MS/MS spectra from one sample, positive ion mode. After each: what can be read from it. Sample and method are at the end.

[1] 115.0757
70.066 4
73.065 59 C4H9O+ loss of C2H2O
87.045 9 C4H7O2+ loss of C2H4
87.056 3
88.969 10
90.948 3
97.029 5
97.065 100 C6H9O+ loss of H2O
106.979 3
115.076 46 C6H11O2+ precursor
Call: Likely formula C6H10O2 ([M+H]+, ion C6H11O2+). Likely class: Lactones. Elutes at 396 s.
Candidates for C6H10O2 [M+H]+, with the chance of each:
- 5-Hexanolide, CC1CCCC(=O)O1 (0.18)
- 3-hexenoic acid, CCC=CCC(=O)O (0.08)
- Hexane-2,5-dione, CC(=O)CCC(C)=O (0.04)
- 4-ethyl-4-methyloxetan-2-one, CCC1(C)CC(=O)O1 (0.03)
- Gamma-Caprolactone, CCC1CCC(=O)O1 (0.03)
- not listed (0.64)

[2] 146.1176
70.066 12 C4H8N+ loss of C3H8O2
71.050 26 C4H7O+ loss of C3H9NO
72.045 18 C3H6NO+ loss of C4H10O
72.938 4
74.061 6 C3H8NO+ loss of C4H8O
76.076 11 C3H10NO+ loss of C4H6O
81.034 4
82.066 7 C5H8N+ loss of C2H8O2
83.050 2
86.061 3
86.097 100 C5H12N+ loss of C2H4O2
87.081 23 C5H11O+ loss of C2H5NO
90.948 6
91.055 3
99.045 2
100.040 9
100.047 7
100.076 16 C5H10NO+ loss of C2H6O
102.056 3
104.107 49 C5H14NO+ loss of C2H2O
108.959 2
110.061 4
111.045 2
118.065 30
118.968 11
119.976 2
128.042 5
128.071 11
128.107 45 C7H14NO+ loss of H2O
146.117 28 C7H16NO2+ precursor
Call: The ion is C7H16NO2+. Elutes at 371 s.

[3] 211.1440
70.066 29 C4H8N+ loss of C7H11NO2
72.081 23 C4H10N+ loss of C7H9NO2
82.066 2 C5H8N+ loss of C6H11NO2
84.045 13 C4H6NO+ loss of C7H13NO
86.060 2 C4H8NO+ loss of C7H11NO
86.097 27 C5H12N+ loss of C6H7NO2
87.045 3 C4H7O2+ loss of C7H12N2
91.055 1 C7H7+ loss of C4H12N2O2
97.029 5 C5H5O2+ loss of C6H14N2
98.061 10 C5H8NO+ loss of C6H11NO
107.061 2 C6H7N2+ loss of C5H12O2
109.076 2 C6H9N2+ loss of C5H10O2
114.091 3 C6H12NO+ loss of C5H7NO
125.071 6 C6H9N2O+ loss of C5H10O
125.107 2 C7H13N2+ loss of C4H6O2
127.087 2 C6H11N2O+ loss of C5H8O
134.060 2 C8H8NO+ loss of C3H11NO
137.071 2 C7H9N2O+ loss of C4H10O
138.091 3 C8H12NO+ loss of C3H7NO
138.128 5 C9H16N+ loss of C2H3NO2
139.123 2 C8H15N2+ loss of C3H4O2
149.107 3 C9H13N2+ loss of C2H6O2
151.075 2 C9H11O2+ loss of C2H8N2
151.086 1 C8H11N2O+ loss of C3H8O
152.071 6 C8H10NO2+ loss of C3H9N
154.074 2
155.118 2 C8H15N2O+ loss of C3H4O
155.154 3 C9H19N2+ loss of C2O2
165.139 14 C10H17N2+ loss of CH2O2
167.118 23 C9H15N2O+ loss of C2H4O
175.123 2 C11H15N2+ loss of 2 H2O
183.113 18 C9H15N2O2+ loss of C2H4
183.149 7 C10H19N2O+ loss of CO
193.098 3
193.134 36 C11H17N2O+ loss of H2O
211.144 100 C11H19N2O2+ precursor
Call: Likely formula C11H18N2O2 ([M+H]+, ion C11H19N2O2+). Elutes at 367 s.
Candidates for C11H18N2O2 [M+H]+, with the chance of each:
- Cyclo(proline-leucine), CC(C)CC1NC(=O)C2CCCN2C1=O (0.44)
- CC(C)CC1C(=O)NC2CCCN2C1=O (0.04)
- not listed (0.52)

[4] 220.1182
70.029 2 C3H4NO+ loss of C6H14O4
72.045 8 C3H6NO+ loss of C6H12O4
72.938 4
73.029 3 C3H5O2+ loss of C6H13NO3
85.065 11 C5H9O+ loss of C4H9NO4
86.097 3 C5H12N+ loss of C4H6O5
90.056 100 C3H8NO2+ loss of C6H10O3
90.949 3
95.050 8 C6H7O+ loss of C3H11NO4
98.024 9 C4H4NO2+ loss of C5H14O3
100.040 2 C4H6NO2+ loss of C5H12O3
103.076 7 C5H11O2+ loss of C4H7NO3
113.060 2 C6H9O2+ loss of C3H9NO3
116.035 19 C4H6NO3+ loss of C5H12O2
123.068 3
124.076 18 C7H10NO+ loss of C2H8O4
125.962 3
136.062 24
142.086 9 C7H12NO2+ loss of C2H6O3
145.967 2
149.962 3
156.102 3 C8H14NO2+ loss of CH2O2 + H2O
158.998 3
160.098 3 C7H14NO3+ loss of C2H4O2
166.087 4 C9H12NO2+ loss of 3 H2O
174.092 3
174.114 6 C8H16NO3+ loss of CH2O2
176.071 3
184.097 27 C9H14NO3+ loss of 2 H2O
202.049 3
202.098 17
202.109 22 C9H16NO4+ loss of H2O
220.121 40 C9H18NO5+ precursor
Call: Formula C9H17NO5, ion [M+H]+. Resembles pantothenic acid (CC(C)(CO)C(O)C(=O)NCCC(=O)O) but not peak for peak; possibly an isomer. (Organooxygen compounds). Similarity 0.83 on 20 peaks. Elutes at 382 s.

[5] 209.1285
70.066 100 C4H8N+ loss of C7H9NO2
82.065 4
84.045 5 C4H6NO+ loss of C7H11NO
84.960 4
86.061 23 C4H8NO+ loss of C7H9NO
86.097 63 C5H12N+ loss of C6H5NO2
87.045 8 C4H7O2+ loss of C7H10N2
91.055 6 C7H7+ loss of C4H10N2O2
94.066 4 C6H8N+ loss of C5H9NO2
98.060 29 C5H8NO+ loss of C6H9NO
107.061 6 C6H7N2+ loss of C5H10O2
110.060 4
114.092 7 C6H12NO+ loss of C5H5NO
120.081 5 C8H10N+ loss of C3H7NO2
122.061 3
125.071 11 C6H9N2O+ loss of C5H8O
134.060 5 C8H8NO+ loss of C3H9NO
138.128 15 C9H16N+ loss of C2HNO2
149.107 3
151.039 5
151.086 4
152.071 10 C8H10NO2+ loss of C3H7N
154.073 4
155.154 7
165.102 10 C9H13N2O+ loss of C2H4O
165.138 9 C10H17N2+ loss of CO2
167.118 13 C9H15N2O+ loss of C2H2O
175.123 7
183.033 5
183.113 15 C9H15N2O2+ loss of C2H2
183.149 17
187.916 6
193.097 8 C10H13N2O2+ loss of CH4
193.134 38
201.044 4
205.927 4
Call: The ion is C11H17N2O2+. Likely class: Carboxylic acids and derivatives. Elutes at 381 s.

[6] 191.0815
119.061 5 C7H7N2+ loss of C3H4O2
146.084 2
147.055 3
148.063 4
149.107 3
167.974 3
173.108 4
174.066 4
176.058 94 C9H8N2O2+•
191.082 100 C10H11N2O2+ precursor
Call: Likely formula C10H10N2O2 ([M+H]+, ion C10H11N2O2+). Elutes at 403 s.

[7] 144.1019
70.066 16 C4H8N+ loss of C3H6O2
75.946 5
80.050 10 C5H6N+ loss of C2H8O2
81.070 3
82.066 4
83.086 5 C6H11+ loss of CH3NO2
84.045 14 C4H6NO+ loss of C3H8O
84.081 9 C5H10N+ loss of C2H4O2
84.960 46
85.029 33 C4H5O2+ loss of C3H9N
85.065 4
86.061 3
86.097 6 C5H12N+ loss of C2H2O2
88.040 14 C3H6NO2+ loss of C4H8
93.956 6
98.061 55 C5H8NO+ loss of C2H6O
98.097 53 C6H12N+ loss of CH2O2
99.081 7 C6H11O+ loss of CH3NO
100.022 34
100.076 6 C5H10NO+ loss of C2H4O
102.092 33 C5H12NO+ loss of C2H2O
102.971 13
113.030 5
114.956 3
116.107 21 C6H14NO+ loss of CO
116.972 42
117.980 8
120.981 13
121.029 3
126.037 10
126.055 8
126.063 7
126.092 100 C7H12NO+ loss of H2O
127.076 3
132.967 4
144.102 69 C7H14NO2+ precursor
Call: The ion is C7H14NO2+. Elutes at 396 s.

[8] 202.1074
70.029 10 C3H4NO+ loss of C6H12O3
70.066 5 C4H8N+ loss of C5H8O4
72.045 12 C3H6NO+ loss of C6H10O3
73.029 18 C3H5O2+ loss of C6H11NO2
84.045 6 C4H6NO+ loss of C5H10O3
85.065 11 C5H9O+ loss of C4H7NO3
86.097 13 C5H12N+ loss of C4H4O4
87.100 6
90.948 5
95.050 15 C6H7O+ loss of C3H9NO3
96.045 8 C5H6NO+ loss of C4H10O3
96.081 5 C6H10N+ loss of C3H6O4
98.024 18 C4H4NO2+ loss of C5H12O2
100.040 13 C4H6NO2+ loss of C5H10O2
113.060 7 C6H9O2+ loss of C3H7NO2
114.056 11 C5H8NO2+ loss of C4H8O2
116.034 34 C4H6NO3+ loss of C5H10O
123.080 17
124.040 5 C6H6NO2+ loss of C3H10O2
124.076 40 C7H10NO+ loss of C2H6O3
127.073 5
130.087 5 C6H12NO2+ loss of C3H4O2
138.092 7 C8H12NO+ loss of CH2O2 + H2O
142.050 18 C6H8NO3+ loss of C3H8O
142.086 89 C7H12NO2+ loss of C2H4O2
156.066 5 C7H10NO3+ loss of C2H6O
156.102 7 C8H14NO2+ loss of CH2O2
160.097 20 C7H14NO3+ loss of C2H2O
166.087 7 C9H12NO2+ loss of 2 H2O
174.114 5 C8H16NO3+ loss of CO
174.132 5
184.045 5
184.061 12
184.077 5
184.097 46 C9H14NO3+ loss of H2O
202.107 100 C9H16NO4+ precursor
Call: The ion is C9H16NO4+. Likely class: Organooxygen compounds. Elutes at 393 s.

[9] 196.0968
70.066 6 C4H8N+ loss of C6H6O3
85.029 11 C4H5O2+ loss of C6H9NO
95.050 5 C6H7O+ loss of C4H7NO2
123.081 7 C8H11O+ loss of C2H3NO2
138.055 9 C7H8NO2+ loss of C3H6O
139.039 5 C7H7O3+ loss of C3H7N
151.075 31 C9H11O2+ loss of CH3NO
154.086 12 C8H12NO2+ loss of C2H2O
167.070 2
178.086 5 C10H12NO2+ loss of H2O
179.070 100 C10H11O3+ loss of NH3
196.097 57 C10H14NO3+ precursor
Call: Likely formula C10H13NO3 ([M+H]+, ion C10H14NO3+). Likely class: Pyrans. Elutes at 401 s.
Candidates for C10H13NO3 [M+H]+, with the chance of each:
- Cc1cc(O)c(C2CCCN2)c(=O)o1 (in silico) (0.19)
- not listed (0.81)

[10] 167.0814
70.066 100 C4H8N+ loss of C4H3NO2
72.045 9 C3H6NO+ loss of C5H5NO
80.050 2
81.034 2
81.070 4 C6H9+ loss of C2H2N2O2
95.050 5 C6H7O+ loss of C2H4N2O
95.061 4 C5H7N2+ loss of C3H4O2
95.086 3
96.081 7 C6H10N+ loss of C2HNO2
98.060 31 C5H8NO+ loss of C3H3NO
107.061 3
108.069 4
109.029 3
109.065 10 C7H9O+ loss of CH2N2O
109.076 12 C6H9N2+ loss of C2H2O2
111.044 2
113.107 2
121.076 13 C7H9N2+ loss of CH2O2
122.084 8
123.044 4 C7H7O2+ loss of CH4N2
123.081 5
123.092 4 C7H11N2+ loss of CO2
124.076 4
125.071 6 C6H9N2O+ loss of C2H2O
125.107 2
126.055 3
133.076 10
141.102 12
151.039 2
151.087 62
152.070 3
Call: The ion is C8H11N2O2+. Elutes at 390 s.

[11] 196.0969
70.066 3 C4H8N+ loss of C6H6O3
72.938 2
85.029 4 C4H5O2+ loss of C6H9NO
90.948 3
91.055 2
95.050 3
96.045 12 C5H6NO+ loss of C5H8O2
108.081 6 C7H10N+ loss of C3H4O3
109.053 2
112.076 2
118.066 2
122.060 5 C7H8NO+ loss of C3H6O2
123.081 4 C8H11O+ loss of C2H3NO2
123.117 3
124.936 3
136.076 80 C8H10NO+ loss of C2H4O2
137.060 2
138.055 3 C7H8NO2+ loss of C3H6O
139.039 2
150.055 2
150.091 9 C9H12NO+ loss of CH2O2
151.075 14 C9H11O2+ loss of CH3NO
154.086 10 C8H12NO2+ loss of C2H2O
178.086 13 C10H12NO2+ loss of H2O
178.122 2
179.070 42 C10H11O3+ loss of NH3
196.097 100 C10H14NO3+ precursor
Call: Likely formula C10H13NO3 ([M+H]+, ion C10H14NO3+). Elutes at 377 s.

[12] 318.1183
80.050 4
84.045 27 C4H6NO+
86.097 6 C5H12N+
96.045 4
98.060 14 C5H8NO+
108.045 26 C6H6NO+
109.029 7 C6H5O2+
126.055 100 C6H8NO2+ loss of C7H12O6
132.102 3
138.055 15 C7H8NO2+ loss of C6H12O6
141.066 5
150.055 3
159.076 2
168.066 42 C8H10NO3+ loss of C5H10O5
173.128 4
186.076 4 C8H12NO4+ loss of C5H8O4
187.071 4
201.123 2
210.076 2
228.086 6 C10H14NO5+ loss of C3H6O3
318.117 5 C13H20NO8+ precursor
Call: The ion is C13H20NO8+. Elutes at 373 s.

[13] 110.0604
80.050 8 C5H6N+ loss of CH2O
80.058 3
81.034 19 C5H5O+ loss of CH3N
82.037 1
82.066 60 C5H8N+ loss of CO
83.050 31 C5H7O+ loss of HCN
87.005 1
92.050 3 C6H6N+ loss of H2O
110.060 100 C6H8NO+ precursor
Call: The ion is C6H8NO+. Elutes at 377 s.

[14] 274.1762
72.082 2
84.045 35 C4H6NO+ loss of C8H18N2O3
86.097 69 C5H12N+ loss of C7H12N2O4
96.045 2
96.082 2
97.064 3
101.072 2
116.070 7 C5H10NO2+ loss of C7H14N2O2
117.923 2
131.118 2
144.066 90 C6H10NO3+ loss of C6H14N2O
158.060 2
161.092 100 C6H13N2O3+ loss of C6H11NO
225.168 3
249.822 2
257.150 5 C12H21N2O4+ loss of NH3
274.176 22 C12H24N3O4+ precursor
Call: Likely formula C12H23N3O4 ([M+H]+, ion C12H24N3O4+). Likely class: Carboxylic acids and derivatives. Elutes at 386 s.
Candidates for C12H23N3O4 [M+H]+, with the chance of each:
- COC(=O)C(CCC(N)=O)NC(=O)C(N)CC(C)C (in silico) (0.13)
- CCC(C)C(N)C(=O)NC(CCC(N)=O)C(=O)OC (in silico) (0.05)
- not listed (0.82)

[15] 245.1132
70.066 100 C4H8N+ loss of C6H9NO5
74.061 4 C3H8NO+ loss of C7H9NO4
82.066 6 C5H8N+ loss of C5H9NO5
86.061 4 C4H8NO+ loss of C6H9NO4
88.040 8 C3H6NO2+ loss of C7H11NO3
96.045 3
112.076 32 C6H10NO+ loss of C4H7NO4
114.055 13 C5H8NO2+ loss of C5H9NO3
116.071 19 C5H10NO2+ loss of C5H7NO3
125.071 3
128.071 3
156.065 2
181.097 15 C9H13N2O2+ loss of CH2O2 + H2O
203.103 9 C8H15N2O4+ loss of C2H2O
Call: Likely formula C10H16N2O5 ([M+H]+, ion C10H17N2O5+). Likely class: Carboxylic acids and derivatives. Elutes at 370 s.
Candidates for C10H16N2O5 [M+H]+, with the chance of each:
- CC(=O)N1CCCC1C(=O)NC(CO)C(=O)O (in silico) (0.09)
- Prolylglutamic acid, O=C(O)CCC(NC(=O)C1CCCN1)C(=O)O (0.03)
- not listed (0.88)

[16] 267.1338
74.061 100 C3H8NO+ loss of C10H11NO3
84.045 3 C4H6NO+ loss of C9H13NO3
101.071 2 C4H9N2O+ loss of C9H10O3
120.081 56 C8H10N+ loss of C5H9NO4
138.053 4
163.084 4
166.086 51 C9H12NO2+ loss of C4H7NO2
180.063 42
203.118 2 C12H15N2O+ loss of CH2O2 + H2O
221.129 9 C12H17N2O2+ loss of CH2O2
239.100 47
249.124 6 C13H17N2O3+ loss of H2O
267.134 15 C13H19N2O4+ precursor
Call: [M+H]+ of C13H18N2O4. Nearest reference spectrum H-Thr-Phe-OH, CC(O)C(N)C(=O)NC(Cc1ccccc1)C(=O)O; the fit is partial, so an isomer is as likely. Belongs to Organic acids and derivatives / Carboxylic acids and derivatives. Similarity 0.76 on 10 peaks. Elutes at 388 s.

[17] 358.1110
70.066 5
78.050 4
113.021 7 C3H6NaO3+
125.021 19 C4H6NaO3+
148.038 9 C6H7NNaO2+
201.007 5
250.069 14 C10H13NNaO5+ loss of C3H8O4
268.079 25 C10H15NNaO6+ loss of C3H6O3
286.089 8
340.101 35 C13H19NNaO8+ loss of H2O
358.111 100 C13H21NNaO9+ precursor
Call: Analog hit: N-Acetylmuramic Acid | CC(=O)NC1C(O)OC(CO)C(O)C1OC(C)C(=O)O | [M+Na]+ | delta +42.0106 | +C2H2O. Ion C13H21NNaO9+, neutral C13H21NO9. The scaffold is a hypothesis. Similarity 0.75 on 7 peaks. Elutes at 399 s.

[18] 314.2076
70.066 3
71.086 2
81.070 3 C6H9+
83.061 7 C4H7N2+
86.097 5 C5H12N+
95.061 10 C5H7N2+
97.029 12 C5H5O2+
110.072 74 C5H8N3+
112.087 5 C5H10N3+
136.062 16
150.807 2
156.077 14 C6H10N3O2+ loss of C9H18O2
164.057 3
215.140 3 C10H19N2O3+ loss of C5H9NO
235.799 2
268.202 30 C14H26N3O2+ loss of CH2O2
314.207 100 C15H28N3O4+ precursor
Call: The ion is C15H28N3O4+. Elutes at 400 s.

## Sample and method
Source given for the study: Streptomyces
MS platform: Q Exactive
Extract: methanol
Medium: MYM
Genotype: wild type
Study: Comparative genomics metabolomics analysis of Streptomyces species
Accession: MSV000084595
